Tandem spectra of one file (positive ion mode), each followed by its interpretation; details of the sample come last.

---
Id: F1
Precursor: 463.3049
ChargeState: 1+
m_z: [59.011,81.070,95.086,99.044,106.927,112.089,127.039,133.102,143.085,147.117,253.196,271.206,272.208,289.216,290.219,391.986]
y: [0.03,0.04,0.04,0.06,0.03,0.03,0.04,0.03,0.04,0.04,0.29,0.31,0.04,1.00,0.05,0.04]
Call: C27H43O6+; most likely C27H42O6 as [M+H]+. No structure assigned. Elutes at 342 s.
Peak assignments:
  289.216: C19H29O2+
  271.206: C19H27O+
  253.196: C19H25+
  147.117: C11H15+
  143.085: C11H11+
  127.039: C6H7O3+
  99.044: C5H7O2+
  95.086: C7H11+

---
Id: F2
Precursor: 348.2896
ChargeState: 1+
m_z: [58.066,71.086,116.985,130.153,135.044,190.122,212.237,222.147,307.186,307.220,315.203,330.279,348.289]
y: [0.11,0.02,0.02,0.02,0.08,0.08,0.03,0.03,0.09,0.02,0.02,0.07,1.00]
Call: The ion is C22H38NO2+. Elutes at 338 s.
Peak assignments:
  348.289: precursor
  330.279: C22H36NO+ (loss of H2O)
  212.237: C14H30N+
  190.122: C12H16NO+
  135.044: C8H7O2+
  71.086: C5H11+
  58.066: C3H8N+

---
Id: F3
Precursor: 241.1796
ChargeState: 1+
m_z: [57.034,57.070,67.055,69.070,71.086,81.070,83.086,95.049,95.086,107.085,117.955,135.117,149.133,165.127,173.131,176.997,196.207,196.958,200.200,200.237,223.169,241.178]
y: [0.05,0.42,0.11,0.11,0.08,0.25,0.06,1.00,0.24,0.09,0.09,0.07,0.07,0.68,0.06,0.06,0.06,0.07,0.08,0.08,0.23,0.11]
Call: The ion is C14H25O3+. Elutes at 319 s.
Peak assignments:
  241.178: precursor
  223.169: C14H23O2+ (loss of H2O)
  165.127: C11H17O+ (loss of C3H8O2)
  149.133: C11H17+ (loss of C3H8O3)
  135.117: C10H15+
  107.085: C8H11+
  95.086: C7H11+
  95.049: C6H7O+
  83.086: C6H11+
  81.070: C6H9+
  71.086: C5H11+
  69.070: C5H9+
  67.055: C5H7+
  57.070: C4H9+
  57.034: C3H5O+

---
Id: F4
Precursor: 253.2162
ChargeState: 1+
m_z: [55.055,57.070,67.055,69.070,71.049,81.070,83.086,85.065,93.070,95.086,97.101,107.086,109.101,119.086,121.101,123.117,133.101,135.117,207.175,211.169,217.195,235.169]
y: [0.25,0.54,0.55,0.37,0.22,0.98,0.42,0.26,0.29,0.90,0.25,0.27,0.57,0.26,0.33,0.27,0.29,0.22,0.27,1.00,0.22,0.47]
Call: The ion is C16H29O2+. Elutes at 324 s.
Peak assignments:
  217.195: C16H25+ (loss of 2 H2O)
  211.169: C13H23O2+ (loss of C3H6)
  207.175: C14H23O+ (loss of C2H6O)
  135.117: C10H15+
  133.101: C10H13+
  123.117: C9H15+
  121.101: C9H13+
  119.086: C9H11+
  109.101: C8H13+
  107.086: C8H11+
  97.101: C7H13+
  95.086: C7H11+
  93.070: C7H9+
  85.065: C5H9O+
  83.086: C6H11+
  81.070: C6H9+
  71.049: C4H7O+
  69.070: C5H9+
  67.055: C5H7+
  57.070: C4H9+
  55.055: C4H7+

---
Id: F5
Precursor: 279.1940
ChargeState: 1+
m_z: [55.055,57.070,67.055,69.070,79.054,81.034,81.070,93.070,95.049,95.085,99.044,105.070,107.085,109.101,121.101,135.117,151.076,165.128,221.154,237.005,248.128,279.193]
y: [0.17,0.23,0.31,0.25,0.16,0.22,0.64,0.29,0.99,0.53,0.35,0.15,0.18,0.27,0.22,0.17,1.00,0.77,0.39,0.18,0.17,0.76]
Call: Unknown. Elutes at 324 s.

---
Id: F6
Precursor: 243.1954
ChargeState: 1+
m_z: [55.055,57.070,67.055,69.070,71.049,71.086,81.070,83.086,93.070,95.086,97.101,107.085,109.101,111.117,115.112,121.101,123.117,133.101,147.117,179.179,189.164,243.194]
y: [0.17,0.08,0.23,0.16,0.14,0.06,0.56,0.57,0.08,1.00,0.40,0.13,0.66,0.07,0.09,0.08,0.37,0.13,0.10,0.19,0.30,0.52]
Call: Level 3: related to FA 18:2;O, with -C4H6 (-54.0470 Da). Likely C14H26O3, observed as [M+H]+. The formula is firmer than the structure. Elutes at 331 s.
Peak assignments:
  243.194: precursor
  189.164: C14H21+ (loss of 3 H2O)
  147.117: C11H15+ (loss of C3H12O3)
  133.101: C10H13+
  123.117: C9H15+
  121.101: C9H13+
  111.117: C8H15+
  109.101: C8H13+
  107.085: C8H11+
  97.101: C7H13+
  95.086: C7H11+
  93.070: C7H9+
  83.086: C6H11+
  81.070: C6H9+
  71.086: C5H11+
  71.049: C4H7O+
  69.070: C5H9+
  67.055: C5H7+
  57.070: C4H9+
  55.055: C4H7+

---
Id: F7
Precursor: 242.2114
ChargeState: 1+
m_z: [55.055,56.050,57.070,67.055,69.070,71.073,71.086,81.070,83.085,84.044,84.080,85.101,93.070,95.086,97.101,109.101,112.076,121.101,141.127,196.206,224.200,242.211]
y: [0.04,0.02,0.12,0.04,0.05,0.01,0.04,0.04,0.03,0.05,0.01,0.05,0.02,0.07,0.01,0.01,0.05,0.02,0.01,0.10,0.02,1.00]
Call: The ion is C14H28NO2+. Elutes at 315 s.
Peak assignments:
  242.211: precursor
  224.200: C14H26NO+ (loss of H2O)
  196.206: C13H26N+ (loss of CH2O2)
  141.127: C9H17O+
  121.101: C9H13+
  112.076: C6H10NO+
  109.101: C8H13+
  97.101: C7H13+
  95.086: C7H11+
  93.070: C7H9+
  85.101: C6H13+
  84.080: C5H10N+
  84.044: C4H6NO+
  83.085: C6H11+
  81.070: C6H9+
  71.086: C5H11+
  69.070: C5H9+
  67.055: C5H7+
  57.070: C4H9+
  56.050: C3H6N+
  55.055: C4H7+

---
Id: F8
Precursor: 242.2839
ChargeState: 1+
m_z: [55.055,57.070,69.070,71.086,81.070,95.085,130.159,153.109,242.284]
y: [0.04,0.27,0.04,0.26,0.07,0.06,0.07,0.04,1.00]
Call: The ion is C16H36N+. Class: Organonitrogen compounds. Elutes at 326 s.
Peak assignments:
  242.284: precursor
  130.159: C8H20N+
  71.086: C5H11+
  69.070: C5H9+
  57.070: C4H9+
  55.055: C4H7+

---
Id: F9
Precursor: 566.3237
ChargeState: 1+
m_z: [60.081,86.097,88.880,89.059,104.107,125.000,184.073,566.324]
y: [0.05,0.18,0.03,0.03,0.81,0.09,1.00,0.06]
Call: The ion is C28H50NNaO7P+. Class: Glycerophospholipids. Elutes at 314 s.
Peak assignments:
  566.324: precursor
  104.107: C5H14NO+
  86.097: C5H12N+
  60.081: C3H10N+

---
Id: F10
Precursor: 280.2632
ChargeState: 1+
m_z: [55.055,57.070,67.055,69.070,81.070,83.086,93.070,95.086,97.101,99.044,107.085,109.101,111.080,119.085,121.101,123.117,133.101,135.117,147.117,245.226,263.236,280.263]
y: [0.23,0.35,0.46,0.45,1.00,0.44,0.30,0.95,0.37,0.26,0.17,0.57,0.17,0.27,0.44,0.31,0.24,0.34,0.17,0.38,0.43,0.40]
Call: The ion is C18H34NO+. Class: Fatty Acyls. Elutes at 319 s.
Peak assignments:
  280.263: precursor
  245.226: C18H29+ (loss of H2O + NH3)
  147.117: C11H15+
  135.117: C10H15+
  133.101: C10H13+
  123.117: C9H15+
  121.101: C9H13+
  119.085: C9H11+
  111.080: C7H11O+
  109.101: C8H13+
  107.085: C8H11+
  97.101: C7H13+
  95.086: C7H11+
  93.070: C7H9+
  83.086: C6H11+
  81.070: C6H9+
  69.070: C5H9+
  67.055: C5H7+
  57.070: C4H9+
  55.055: C4H7+

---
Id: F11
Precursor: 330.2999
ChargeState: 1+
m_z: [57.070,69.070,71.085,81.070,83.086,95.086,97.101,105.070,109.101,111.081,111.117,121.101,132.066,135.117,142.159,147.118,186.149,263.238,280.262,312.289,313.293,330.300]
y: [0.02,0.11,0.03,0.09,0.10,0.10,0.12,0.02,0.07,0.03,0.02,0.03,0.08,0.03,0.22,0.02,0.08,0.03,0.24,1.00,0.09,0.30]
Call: C19H40NO3+; most likely C19H39NO3 as [M+H]+. No structure assigned. Elutes at 313 s.
Peak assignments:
  330.300: precursor
  312.289: C19H38NO2+ (loss of H2O)
  280.262: C18H34NO+ (loss of CH6O2)
  186.149: C10H20NO2+
  142.159: C9H20N+
  132.066: C5H10NO3+
  109.101: C8H13+
  97.101: C7H13+
  95.086: C7H11+
  83.086: C6H11+
  81.070: C6H9+
  69.070: C5H9+
Chance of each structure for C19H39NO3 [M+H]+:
  CCCCCCCCC(N)C(O)CCCCCCCC(=O)OC (in silico) 0.06
  methyl 9-amino-10-hydroxyoctadecanoate, CCCCCCCCC(O)C(N)CCCCCCCC(=O)OC 0.06
  something else 0.88

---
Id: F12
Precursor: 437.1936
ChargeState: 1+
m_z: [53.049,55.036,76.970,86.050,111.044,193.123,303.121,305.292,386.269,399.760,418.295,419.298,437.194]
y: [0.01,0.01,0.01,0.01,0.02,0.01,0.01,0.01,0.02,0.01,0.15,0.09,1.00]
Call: Unknown. Elutes at 321 s.

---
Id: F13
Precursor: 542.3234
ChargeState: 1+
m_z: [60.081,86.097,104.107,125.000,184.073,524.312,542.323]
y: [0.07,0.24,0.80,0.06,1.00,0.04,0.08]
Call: Lipid: LPC 20:5 (C28H48NO7P, [M+H]+). The chain is known only by its carbons and double bonds. Elutes at 313 s.
Peak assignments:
  542.323: precursor
  524.312: C28H47NO6P+ (loss of H2O)
  184.073: C5H15NO4P+
  125.000: C2H6O4P+
  104.107: C5H14NO+
  86.097: C5H12N+
  60.081: C3H10N+

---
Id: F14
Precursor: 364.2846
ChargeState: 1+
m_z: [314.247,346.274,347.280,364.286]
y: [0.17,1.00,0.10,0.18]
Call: C22H38NO3+; most likely C22H37NO3 as [M+H]+. No structure assigned. Elutes at 341 s.
Peak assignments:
  364.286: precursor
  346.274: C22H36NO2+ (loss of H2O)

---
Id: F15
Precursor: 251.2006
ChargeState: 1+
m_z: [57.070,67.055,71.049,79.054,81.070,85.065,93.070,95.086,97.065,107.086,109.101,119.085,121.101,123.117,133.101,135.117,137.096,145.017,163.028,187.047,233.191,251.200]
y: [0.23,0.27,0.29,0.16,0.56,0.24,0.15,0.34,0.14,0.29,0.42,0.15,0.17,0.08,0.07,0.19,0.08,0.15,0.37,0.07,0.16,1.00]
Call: The ion is C16H27O2+. Elutes at 332 s.
Peak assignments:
  251.200: precursor
  233.191: C16H25O+ (loss of H2O)
  137.096: C9H13O+
  135.117: C10H15+
  133.101: C10H13+
  123.117: C9H15+
  121.101: C9H13+
  119.085: C9H11+
  109.101: C8H13+
  107.086: C8H11+
  97.065: C6H9O+
  95.086: C7H11+
  93.070: C7H9+
  85.065: C5H9O+
  81.070: C6H9+
  79.054: C6H7+
  71.049: C4H7O+
  67.055: C5H7+
  57.070: C4H9+
Chance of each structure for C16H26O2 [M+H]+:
  hexadeca-3,5-diene-2,15-dione, CC(=O)C=CC=CCCCCCCCCC(C)=O 0.28
  something else 0.72

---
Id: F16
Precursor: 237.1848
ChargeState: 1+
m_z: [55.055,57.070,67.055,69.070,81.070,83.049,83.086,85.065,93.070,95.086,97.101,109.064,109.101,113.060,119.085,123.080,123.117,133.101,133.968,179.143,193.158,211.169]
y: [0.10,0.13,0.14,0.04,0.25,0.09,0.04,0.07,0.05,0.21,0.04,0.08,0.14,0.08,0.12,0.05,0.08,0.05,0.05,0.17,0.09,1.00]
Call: The ion is C15H25O2+. Elutes at 315 s.
Peak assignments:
  211.169: C13H23O2+ (loss of C2H2)
  193.158: C13H21O+ (loss of C2H4O)
  179.143: C12H19O+ (loss of C3H6O)
  133.101: C10H13+
  123.117: C9H15+
  123.080: C8H11O+
  119.085: C9H11+
  113.060: C6H9O2+
  109.101: C8H13+
  109.064: C7H9O+
  97.101: C7H13+
  95.086: C7H11+
  93.070: C7H9+
  85.065: C5H9O+
  83.086: C6H11+
  83.049: C5H7O+
  81.070: C6H9+
  69.070: C5H9+
  67.055: C5H7+
  57.070: C4H9+
  55.055: C4H7+

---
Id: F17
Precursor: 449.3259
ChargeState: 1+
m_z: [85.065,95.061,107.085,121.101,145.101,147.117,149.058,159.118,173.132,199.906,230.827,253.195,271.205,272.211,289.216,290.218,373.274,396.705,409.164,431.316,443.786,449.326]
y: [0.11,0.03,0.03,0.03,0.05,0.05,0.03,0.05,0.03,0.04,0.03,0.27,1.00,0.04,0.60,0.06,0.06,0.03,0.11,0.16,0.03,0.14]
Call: The ion is C27H45O5+. Class: Steroids and steroid derivatives. Elutes at 316 s.
Peak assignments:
  449.326: precursor
  431.316: C27H43O4+ (loss of H2O)
  373.274: C24H37O3+ (loss of C3H8O2)
  289.216: C19H29O2+
  271.205: C19H27O+
  159.118: C12H15+
  147.117: C11H15+
  145.101: C11H13+
  85.065: C5H9O+

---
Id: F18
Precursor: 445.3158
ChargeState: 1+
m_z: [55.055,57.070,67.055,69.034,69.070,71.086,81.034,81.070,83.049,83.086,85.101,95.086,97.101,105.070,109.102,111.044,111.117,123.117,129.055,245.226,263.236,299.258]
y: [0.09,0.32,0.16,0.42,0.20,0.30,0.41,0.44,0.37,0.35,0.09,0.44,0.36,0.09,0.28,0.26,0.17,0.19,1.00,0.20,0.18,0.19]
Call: The ion is C24H45O7+. Elutes at 316 s.
Peak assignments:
  299.258: C18H35O3+
  263.236: C18H31O+
  129.055: C6H9O3+
  123.117: C9H15+
  111.117: C8H15+
  111.044: C6H7O2+
  109.102: C8H13+
  105.070: C8H9+
  97.101: C7H13+
  95.086: C7H11+
  85.101: C6H13+
  83.086: C6H11+
  83.049: C5H7O+
  81.070: C6H9+
  81.034: C5H5O+
  71.086: C5H11+
  69.070: C5H9+
  69.034: C4H5O+
  67.055: C5H7+
  57.070: C4H9+
  55.055: C4H7+

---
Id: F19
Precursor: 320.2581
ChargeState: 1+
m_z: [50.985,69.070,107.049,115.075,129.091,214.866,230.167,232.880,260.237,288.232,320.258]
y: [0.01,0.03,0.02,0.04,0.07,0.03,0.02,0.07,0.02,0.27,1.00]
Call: The ion is C20H34NO2+. Elutes at 322 s.
Peak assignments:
  320.258: precursor
  288.232: C19H30NO+ (loss of CH4O)
  260.237: C18H30N+ (loss of C2H4O2)
  129.091: C7H13O2+
  115.075: C6H11O2+
  107.049: C7H7O+
  69.070: C5H9+
Chance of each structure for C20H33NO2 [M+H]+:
  methyl 4-(dodecylamino)benzoate, CCCCCCCCCCCCNc1ccc(C(=O)OC)cc1 0.18
  something else 0.82

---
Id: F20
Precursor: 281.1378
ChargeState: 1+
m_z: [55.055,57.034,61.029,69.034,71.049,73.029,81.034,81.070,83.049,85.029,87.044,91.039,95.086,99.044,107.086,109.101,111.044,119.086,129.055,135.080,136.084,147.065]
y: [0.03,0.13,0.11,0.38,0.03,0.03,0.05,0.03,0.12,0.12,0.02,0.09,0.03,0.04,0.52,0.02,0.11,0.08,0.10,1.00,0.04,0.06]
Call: The ion is C15H21O5+. Elutes at 335 s.
Peak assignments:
  147.065: C6H11O4+
  135.080: C9H11O+
  129.055: C6H9O3+
  119.086: C9H11+
  111.044: C6H7O2+
  107.086: C8H11+
  99.044: C5H7O2+
  91.039: C3H7O3+
  85.029: C4H5O2+
  83.049: C5H7O+
  81.034: C5H5O+
  69.034: C4H5O+
  61.029: C2H5O2+
  57.034: C3H5O+
Chance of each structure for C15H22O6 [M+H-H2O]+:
  Cc1ccc(C2OC(CO)C(O)C(C(O)CO)O2)cc1C 0.27
  Cc1ccc(C2OCC(O)C(C(O)C(O)CO)O2)cc1C 0.09
  Cc1ccc(C2OCC(O)C(C(O)C(O)CO)O2)c(C)c1 0.07
  something else 0.57

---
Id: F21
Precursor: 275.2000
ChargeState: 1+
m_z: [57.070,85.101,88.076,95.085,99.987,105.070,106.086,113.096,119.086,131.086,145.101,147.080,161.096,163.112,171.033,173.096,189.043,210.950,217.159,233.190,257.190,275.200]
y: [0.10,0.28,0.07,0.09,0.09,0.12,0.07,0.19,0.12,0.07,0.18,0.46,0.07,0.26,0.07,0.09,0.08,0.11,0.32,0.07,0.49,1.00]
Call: The ion is C18H27O2+. Elutes at 333 s.
Peak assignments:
  275.200: precursor
  257.190: C18H25O+ (loss of H2O)
  233.190: C16H25O+ (loss of C2H2O)
  217.159: C15H21O+ (loss of C3H6O)
  173.096: C12H13O+
  163.112: C11H15O+
  161.096: C11H13O+
  147.080: C10H11O+
  145.101: C11H13+
  131.086: C10H11+
  119.086: C9H11+
  113.096: C7H13O+
  105.070: C8H9+
  95.085: C7H11+
  85.101: C6H13+
  57.070: C4H9+

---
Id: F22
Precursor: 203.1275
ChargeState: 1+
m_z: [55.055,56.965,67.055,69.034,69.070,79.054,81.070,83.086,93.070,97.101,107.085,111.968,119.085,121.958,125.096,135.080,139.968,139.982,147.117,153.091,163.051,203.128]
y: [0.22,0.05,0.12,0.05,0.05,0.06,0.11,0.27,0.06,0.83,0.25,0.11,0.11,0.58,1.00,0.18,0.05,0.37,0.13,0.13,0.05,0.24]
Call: C10H19O4+; most likely C10H18O4 as [M+H]+. No structure assigned. Elutes at 312 s.
Peak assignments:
  203.128: precursor
  153.091: C9H13O2+ (loss of CH6O2)
  135.080: C9H11O+ (loss of CH8O3)
  125.096: C8H13O+ (loss of C2H6O3)
  119.085: C9H11+ (loss of CH8O4)
  107.085: C8H11+ (loss of C2H8O4)
  97.101: C7H13+
  93.070: C7H9+
  83.086: C6H11+
  81.070: C6H9+
  79.054: C6H7+
  69.070: C5H9+
  69.034: C4H5O+
  67.055: C5H7+
  55.055: C4H7+
Chance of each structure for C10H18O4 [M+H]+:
  COC(=O)CCCCCCCC(=O)O 0.46
  Sebacic acid, O=C(O)CCCCCCCCC(=O)O 0.21
  something else 0.33

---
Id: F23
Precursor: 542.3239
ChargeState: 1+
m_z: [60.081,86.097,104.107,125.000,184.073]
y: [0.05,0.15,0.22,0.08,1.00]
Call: Fragments are those of a lysophosphatidylcholine. Mass fits LPC 20:5, C28H48NO7P, as [M+H]+. Elutes at 344 s.
Peak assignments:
  184.073: C5H15NO4P+
  125.000: C2H6O4P+
  104.107: C5H14NO+
  86.097: C5H12N+
  60.081: C3H10N+

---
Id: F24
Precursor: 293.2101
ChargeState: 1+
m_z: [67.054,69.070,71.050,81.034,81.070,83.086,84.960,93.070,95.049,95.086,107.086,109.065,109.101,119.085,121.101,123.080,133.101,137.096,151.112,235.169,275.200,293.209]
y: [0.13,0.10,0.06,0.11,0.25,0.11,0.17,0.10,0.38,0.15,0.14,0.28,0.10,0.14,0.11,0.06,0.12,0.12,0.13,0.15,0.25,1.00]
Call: Unassigned. Elutes at 319 s.

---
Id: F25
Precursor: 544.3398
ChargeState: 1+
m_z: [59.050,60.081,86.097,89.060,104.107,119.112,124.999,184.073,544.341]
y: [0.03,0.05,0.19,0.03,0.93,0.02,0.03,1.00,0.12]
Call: Level 3: LPC 20:4 | C28H50NO7P | [M+H]+. Elutes at 321 s.
Peak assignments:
  544.341: precursor
  184.073: C5H15NO4P+
  104.107: C5H14NO+
  86.097: C5H12N+
  60.081: C3H10N+

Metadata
Organism or sample type: Mus musculus
MS platform: Q Exactive
Run details: health: healthy; treatment: control (no sleep deprivation); strain: C57BL/6N; method: C18 reverse phase, positive mode, Q Exactive; material: serum; extract: methanol-water (4:1)
Study: ONR Primary - plasma
